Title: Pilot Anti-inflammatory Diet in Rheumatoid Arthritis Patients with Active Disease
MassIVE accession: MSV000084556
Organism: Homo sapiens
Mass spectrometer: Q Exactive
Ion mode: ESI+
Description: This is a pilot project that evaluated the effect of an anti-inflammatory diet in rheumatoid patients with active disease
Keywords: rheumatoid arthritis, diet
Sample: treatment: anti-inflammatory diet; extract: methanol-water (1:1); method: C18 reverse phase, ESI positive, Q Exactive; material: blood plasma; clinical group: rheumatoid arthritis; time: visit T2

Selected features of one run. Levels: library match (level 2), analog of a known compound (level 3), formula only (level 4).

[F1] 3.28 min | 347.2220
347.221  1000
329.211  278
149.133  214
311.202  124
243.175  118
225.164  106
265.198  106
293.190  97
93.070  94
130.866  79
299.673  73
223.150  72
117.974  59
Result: The ion is C21H31O4+. Confidence 1.00.
Peak assignments: 93.070 = C7H9+ | 149.133 = C11H17+ | 225.164 = C17H21+ | 243.175 = C17H23O+ | 293.190 = C21H25O+ loss of 3 H2O | 311.202 = C21H27O2+ loss of 2 H2O | 329.211 = C21H29O3+ loss of H2O | 347.221 = C21H31O4+ (precursor)
Possible structures (probability): Tetrahydrocortisone, CC12CCC(O)CC1CCC1C2C(=O)CC2(C)C1CCC2(O)C(=O)CO as [M+H-H2O]+: 0.30 | CC12CCCC=C1CCC1C2C(=O)CC2(C)C1CCC2(O)C(=O)CO as [M+H]+: 0.25 | 2beta,21-Dihydroxypregn-4-ene-3,20-dione, CC12CC(O)C(=O)C=C1CCC1C2CCC2(C)C(C(=O)CO)CCC12 as [M+H]+: 0.06 | CC12CCCC1C1CCC3=CC(=O)C(C(=O)CO)CC3(CO)C1CC2 as [M+H]+: 0.05 | not listed: 0.34

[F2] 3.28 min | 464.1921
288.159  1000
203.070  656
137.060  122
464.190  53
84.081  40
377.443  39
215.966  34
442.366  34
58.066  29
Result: C23H30NO9+; most likely C23H29NO9 as [M+H]+. No structure assigned. Class: Organooxygen compounds. Confidence 0.98.
Peak assignments: 84.081 = C5H10N+ | 137.060 = C8H9O2+ | 203.070 = C12H11O3+ | 288.159 = C17H22NO3+ | 464.190 = C23H30NO9+ (precursor)
Possible structures for C23H29NO9 [M+H]+ (probability): COc1cc(C=CC=CC(=O)N2CCCCC2)ccc1OC1OC(C(=O)O)C(O)C(O)C1O (in silico): 0.21 | COc1ccc(C=CC=CC(=O)N2CCCCC2)cc1OC1OC(C(=O)O)C(O)C(O)C1O (in silico): 0.03 | not listed: 0.76

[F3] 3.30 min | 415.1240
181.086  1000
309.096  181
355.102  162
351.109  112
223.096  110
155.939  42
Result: Ion formula probably C18H23O11+. Confidence 0.86.
Peak assignments: 181.086 = C10H13O3+ | 223.096 = C12H15O4+ | 309.096 = C15H17O7+ | 355.102 = C16H19O9+ loss of C2H4O2

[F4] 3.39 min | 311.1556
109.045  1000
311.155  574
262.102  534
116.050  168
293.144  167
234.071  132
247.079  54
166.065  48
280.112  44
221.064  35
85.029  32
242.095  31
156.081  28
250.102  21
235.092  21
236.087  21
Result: Formula C19H19FN2O, ion [M+H]+. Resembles N-desmethyl-citalopram (C1OC(CCCNC)(c2ccc(F)cc2)c2ccc(C#N)cc21) but not peak for peak; possibly an isomer.
Peak assignments: 109.045 = C7H6F+ | 156.081 = C11H10N+ | 166.065 = C12H8N+ | 234.071 = C16H9FN+ loss of C3H11NO | 236.087 = C16H11FN+ loss of C3H9NO | 262.102 = C18H13FN+ loss of CH7NO | 293.144 = C19H18FN2+ loss of H2O | 311.155 = C19H20FN2O+ (precursor)

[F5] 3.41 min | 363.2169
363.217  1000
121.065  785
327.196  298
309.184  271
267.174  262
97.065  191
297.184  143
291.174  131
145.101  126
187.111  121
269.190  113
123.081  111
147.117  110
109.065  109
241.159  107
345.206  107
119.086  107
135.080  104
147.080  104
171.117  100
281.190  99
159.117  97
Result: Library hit: Hydrocortisone; C21H30O5; [M+H]+; CC12CCC(=O)C=C1CCC1C2C(O)CC2(C)C1CCC2(O)C(=O)CO. Regioisomers cannot be ruled out by MS2.
Peak assignments: 97.065 = C6H9O+ | 109.065 = C7H9O+ | 119.086 = C9H11+ | 121.065 = C8H9O+ | 123.081 = C8H11O+ | 135.080 = C9H11O+ | 145.101 = C11H13+ | 147.080 = C10H11O+ | 147.117 = C11H15+ | 159.117 = C12H15+ | 171.117 = C13H15+ | 187.111 = C13H15O+ | 241.159 = C17H21O+ | 267.174 = C19H23O+ loss of C2H8O4 | 269.190 = C19H25O+ loss of C2H6O4 | 281.190 = C20H25O+ loss of CH6O4 | 291.174 = C21H23O+ loss of H8O4 | 297.184 = C20H25O2+ loss of CH6O3 | 327.196 = C21H27O3+ loss of 2 H2O | 345.206 = C21H29O4+ loss of H2O | 363.217 = C21H31O5+ (precursor)

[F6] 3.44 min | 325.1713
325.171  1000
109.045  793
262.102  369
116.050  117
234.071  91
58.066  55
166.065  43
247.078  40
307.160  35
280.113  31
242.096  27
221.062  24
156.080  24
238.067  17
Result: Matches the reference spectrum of Citalopram. Formula C20H21FN2O, ion [M+H]+, structure CN(C)CCCC1(c2ccc(F)cc2)OCc2cc(C#N)ccc21. Compound class: Benzenoids > Benzene and substituted derivatives.
Peak assignments: 58.066 = C3H8N+ dimethyliminium | 109.045 = C7H6F+ fluorobenzyl | 116.050 = C8H6N+ | 156.080 = C11H10N+ | 166.065 = C12H8N+ | 238.067 = C15H9FNO+ loss of C5H13N | 262.102 = C18H13FN+ loss of C2H9NO | 280.113 = C18H15FNO+ loss of C2H7N | 307.160 = C20H20FN2+ loss of H2O | 325.171 = C20H22FN2O+ (precursor)

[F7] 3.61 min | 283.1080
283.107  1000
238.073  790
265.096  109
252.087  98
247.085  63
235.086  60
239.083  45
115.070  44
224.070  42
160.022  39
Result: C16H15N2O3+; most likely C16H14N2O3 as [M+H]+. No structure assigned. Confidence 0.96.
Peak assignments: 224.070 = C14H10NO2+ loss of C2H5NO | 235.086 = C15H11N2O+ loss of CH4O2 | 238.073 = C14H10N2O2+• | 283.107 = C16H15N2O3+ (precursor)
Possible structures for C16H14N2O3 [M+H]+ (probability): 1-amino-4-(2-hydroxyethylamino)anthracene-9,10-dione, Nc1ccc(NCCO)c2c1C(=O)c1ccccc1C2=O (in silico): 0.19 | not listed: 0.81

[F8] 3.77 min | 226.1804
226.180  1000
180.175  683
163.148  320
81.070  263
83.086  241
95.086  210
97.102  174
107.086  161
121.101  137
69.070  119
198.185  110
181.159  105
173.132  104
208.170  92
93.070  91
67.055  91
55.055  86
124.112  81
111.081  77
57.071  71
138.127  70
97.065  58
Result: The ion is C13H24NO2+. Confidence 1.00.
Peak assignments: 55.055 = C4H7+ | 57.071 = C4H9+ | 67.055 = C5H7+ | 69.070 = C5H9+ | 81.070 = C6H9+ | 83.086 = C6H11+ | 93.070 = C7H9+ | 95.086 = C7H11+ | 97.065 = C6H9O+ | 97.102 = C7H13+ | 107.086 = C8H11+ | 111.081 = C7H11O+ | 121.101 = C9H13+ | 124.112 = C8H14N+ | 138.127 = C9H16N+ loss of C4H8O2 | 163.148 = C12H19+ loss of CH5NO2 | 173.132 = C13H17+ loss of 2 H2O + NH3 | 180.175 = C12H22N+ loss of CH2O2 | 181.159 = C12H21O+ loss of CH3NO | 198.185 = C12H24NO+ loss of CO | 208.170 = C13H22NO+ loss of H2O | 226.180 = C13H24NO2+ (precursor)
Possible structures (probability): 13-amino-13-oxotridecanoic acid, NC(=O)CCCCCCCCCCCC(=O)O as [M+H-H2O]+ (in silico): 0.09 | azacyclotetradecane-2,14-dione, O=C1CCCCCCCCCCCC(=O)N1 as [M+H]+: 0.03 | 12-(methylamino)-12-oxododecanoic acid, CNC(=O)CCCCCCCCCCC(=O)O as [M+H-H2O]+: 0.03 | not listed: 0.85

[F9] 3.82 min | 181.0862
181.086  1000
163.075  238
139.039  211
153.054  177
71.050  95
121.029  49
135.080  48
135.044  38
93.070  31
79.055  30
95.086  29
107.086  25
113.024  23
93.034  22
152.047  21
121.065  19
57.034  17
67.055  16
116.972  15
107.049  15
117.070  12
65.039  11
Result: C10H13O3+; most likely C10H12O3 as [M+H]+. No structure assigned. Confidence 0.81.
Peak assignments: 57.034 = C3H5O+ | 65.039 = C5H5+ | 67.055 = C5H7+ | 71.050 = C4H7O+ | 79.055 = C6H7+ | 93.034 = C6H5O+ loss of C4H8O2 | 93.070 = C7H9+ loss of C3H4O3 | 95.086 = C7H11+ loss of C3H2O3 | 107.049 = C7H7O+ loss of C3H6O2 | 107.086 = C8H11+ loss of C2H2O3 | 113.024 = C5H5O3+ loss of C5H8 | 117.070 = C9H9+ loss of CH2O2 + H2O | 121.029 = C7H5O2+ loss of C3H8O | 121.065 = C8H9O+ loss of C2H4O2 | 135.044 = C8H7O2+ loss of C2H6O | 135.080 = C9H11O+ loss of CH2O2 | 139.039 = C7H7O3+ loss of C3H6 | 153.054 = C8H9O3+ loss of C2H4 | 163.075 = C10H11O2+ loss of H2O | 181.086 = C10H13O3+ (precursor)
Possible structures for C10H12O3 [M+H]+ (probability): 1-(2,4-Dihydroxyphenyl)-1-butanone, CCCC(=O)c1ccc(O)cc1O: 0.07 | 4-hydroxy-6-[(E)-pent-1-enyl]pyran-2-one, CCCC=Cc1cc(O)cc(=O)o1: 0.05 | not listed: 0.88

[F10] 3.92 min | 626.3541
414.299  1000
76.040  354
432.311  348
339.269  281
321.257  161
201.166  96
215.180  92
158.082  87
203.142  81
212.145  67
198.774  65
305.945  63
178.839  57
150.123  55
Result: C32H52NO11+; most likely C32H51NO11 as [M+H]+. No structure assigned. Class: Steroids and steroid derivatives. Confidence 0.91.
Peak assignments: 76.040 = C2H6NO2+ | 158.082 = C7H12NO3+ | 203.142 = C14H19O+ | 215.180 = C16H23+ | 321.257 = C24H33+ | 339.269 = C24H35O+ | 414.299 = C26H40NO3+ | 432.311 = C26H42NO4+
Possible structures for C32H51NO11 [M+H]+ (probability): Glycochenodeoxycholic acid 3-glucuronide, CC(CCC(=O)NCC(=O)O)C1CCC2C3C(O)CC4CC(OC5OC(C(=O)O)C(O)C(O)C5O)CCC4(C)C3CCC12C: 0.24 | CC(CCC(=O)NCC(=O)O)C1CCC2C3CCC4CC(OC5OC(C(=O)O)C(O)C(O)C5O)CCC4(C)C3CC(O)C12C (in silico): 0.11 | not listed: 0.65

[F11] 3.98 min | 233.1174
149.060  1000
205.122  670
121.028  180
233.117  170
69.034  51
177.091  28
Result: The ion is C14H17O3+. Class: Organooxygen compounds. Confidence 1.00.
Peak assignments: 69.034 = C4H5O+ | 121.028 = C7H5O2+ | 149.060 = C9H9O2+ loss of C5H8O | 205.122 = C13H17O2+ loss of CO | 233.117 = C14H17O3+ (precursor)

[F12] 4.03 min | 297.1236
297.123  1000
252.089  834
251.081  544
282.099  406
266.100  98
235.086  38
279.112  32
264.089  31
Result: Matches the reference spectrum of 1-(Methylamino)-4-(2-hydroxyethylamino)anthraquinone. Formula C17H16N2O3, ion [M+H]+, structure CNc1ccc(NCCO)c2c1C(=O)c1ccccc1C2=O.
Peak assignments: 235.086 = C15H11N2O+ loss of C2H6O2 | 251.081 = C15H11N2O2+ loss of C2H6O | 252.089 = C15H12N2O2+• | 279.112 = C17H15N2O2+ loss of H2O | 282.099 = C16H14N2O3+• | 297.123 = C17H17N2O3+ (precursor)

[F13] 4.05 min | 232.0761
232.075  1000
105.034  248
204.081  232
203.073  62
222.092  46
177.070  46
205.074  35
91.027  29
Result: The ion is C16H10NO+. Class: Benzene and substituted derivatives. Confidence 1.00.
Peak assignments: 105.034 = C7H5O+ | 177.070 = C14H9+ loss of C2HNO | 203.073 = C15H9N+• | 204.081 = C15H10N+ loss of CO | 232.075 = C16H10NO+ (precursor)

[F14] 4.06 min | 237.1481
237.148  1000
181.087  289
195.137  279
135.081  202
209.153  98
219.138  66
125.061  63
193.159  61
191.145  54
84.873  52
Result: The ion is C14H21O3+. Confidence 1.00.
Peak assignments: 135.081 = C9H11O+ | 181.087 = C10H13O3+ loss of C4H8 | 193.159 = C13H21O+ loss of CO2 | 195.137 = C12H19O2+ loss of C2H2O | 209.153 = C13H21O2+ loss of CO | 219.138 = C14H19O2+ loss of H2O | 237.148 = C14H21O3+ (precursor)
Possible structures for C14H22O4 [M+H-H2O]+ (probability): CCCCCc1oc(C(O)CC(=O)O)c(C)c1C (in silico): 0.13 | CCCCCc1oc(CCC(=O)O)c(CO)c1C (in silico): 0.03 | not listed: 0.84

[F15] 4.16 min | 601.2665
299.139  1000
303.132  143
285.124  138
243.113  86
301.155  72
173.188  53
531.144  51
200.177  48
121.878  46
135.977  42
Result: C33H37N4O7+; most likely C33H36N4O7 as [M+H]+. No structure assigned. Class: Tetrapyrroles and derivatives. Confidence 0.92.
Peak assignments: 200.177 = C10H22N3O+ | 243.113 = C14H15N2O2+ | 285.124 = C16H17N2O3+ | 299.139 = C17H19N2O3+ | 301.155 = C17H21N2O3+ | 303.132 = C13H21NO7+•

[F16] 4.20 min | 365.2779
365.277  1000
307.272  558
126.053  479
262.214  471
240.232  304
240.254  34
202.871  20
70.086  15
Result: Lauramidopropyl betaine, CCCCCCCCCCCC(=O)NCCC[N+](C)(C)CC(=O)[O-] or a close isomer (C19H38N2O3, [M+Na]+). Class: Carboxylic acids and derivatives. Confidence 0.94.
Peak assignments: 126.053 = C4H9NNaO2+ | 240.232 = C15H30NO+ | 262.214 = C15H29NNaO+ | 307.272 = C17H36N2NaO+ loss of C2H2O2 | 365.277 = C19H38N2NaO3+ (precursor)
Possible structures for C19H38N2O3 [M+Na]+ (probability): Lauramidopropyl betaine, CCCCCCCCCCCC(=O)NCCC[N+](C)(C)CC(=O)[O-]: 0.94 | not listed: 0.06

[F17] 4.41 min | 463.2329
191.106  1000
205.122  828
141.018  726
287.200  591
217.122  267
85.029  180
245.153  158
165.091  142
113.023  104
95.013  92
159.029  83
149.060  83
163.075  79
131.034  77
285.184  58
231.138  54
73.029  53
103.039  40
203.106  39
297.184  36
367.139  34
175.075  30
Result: The ion is C25H35O8+. Confidence 0.98.
Peak assignments: 73.029 = C3H5O2+ | 85.029 = C4H5O2+ | 95.013 = C5H3O2+ | 103.039 = C4H7O3+ | 113.023 = C5H5O3+ | 131.034 = C5H7O4+ | 141.018 = C6H5O4+ | 149.060 = C9H9O2+ | 159.029 = C6H7O5+ | 163.075 = C10H11O2+ | 165.091 = C10H13O2+ | 191.106 = C12H15O2+ | 205.122 = C13H17O2+ | 217.122 = C14H17O2+ | 231.138 = C15H19O2+ | 245.153 = C16H21O2+ | 285.184 = C19H25O2+ | 287.200 = C19H27O2+

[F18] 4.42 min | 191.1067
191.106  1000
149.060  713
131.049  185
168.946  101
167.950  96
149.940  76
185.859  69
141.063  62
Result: The ion is C12H15O2+. This ion alone may not settle the call. Confidence 0.97.
Peak assignments: 131.049 = C9H7O+ loss of C3H8O | 149.060 = C9H9O2+ loss of C3H6 | 191.106 = C12H15O2+ (precursor)

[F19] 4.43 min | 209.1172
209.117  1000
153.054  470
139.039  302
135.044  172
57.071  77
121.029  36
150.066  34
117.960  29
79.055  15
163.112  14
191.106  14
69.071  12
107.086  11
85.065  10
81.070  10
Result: The ion is C12H17O3+. Confidence 1.00.
Peak assignments: 57.071 = C4H9+ | 121.029 = C7H5O2+ loss of C5H12O | 135.044 = C8H7O2+ loss of C4H10O | 139.039 = C7H7O3+ loss of C5H10 | 153.054 = C8H9O3+ loss of C4H8 | 209.117 = C12H17O3+ (precursor)

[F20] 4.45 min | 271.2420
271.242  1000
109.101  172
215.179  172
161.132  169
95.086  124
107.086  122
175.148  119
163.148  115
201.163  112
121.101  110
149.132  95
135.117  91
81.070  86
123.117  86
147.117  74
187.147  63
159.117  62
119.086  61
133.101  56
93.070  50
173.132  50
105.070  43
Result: The ion is C20H31+. Confidence 1.00.
Peak assignments: 81.070 = C6H9+ | 93.070 = C7H9+ | 95.086 = C7H11+ | 105.070 = C8H9+ | 107.086 = C8H11+ | 109.101 = C8H13+ | 119.086 = C9H11+ | 121.101 = C9H13+ | 123.117 = C9H15+ | 133.101 = C10H13+ | 135.117 = C10H15+ | 147.117 = C11H15+ | 149.132 = C11H17+ | 159.117 = C12H15+ | 161.132 = C12H17+ | 163.148 = C12H19+ | 173.132 = C13H17+ loss of C7H14 | 175.148 = C13H19+ loss of C7H12 | 187.147 = C14H19+ loss of C6H12 | 201.163 = C15H21+ loss of C5H10 | 215.179 = C16H23+ loss of C4H8 | 271.242 = C20H31+ (precursor)
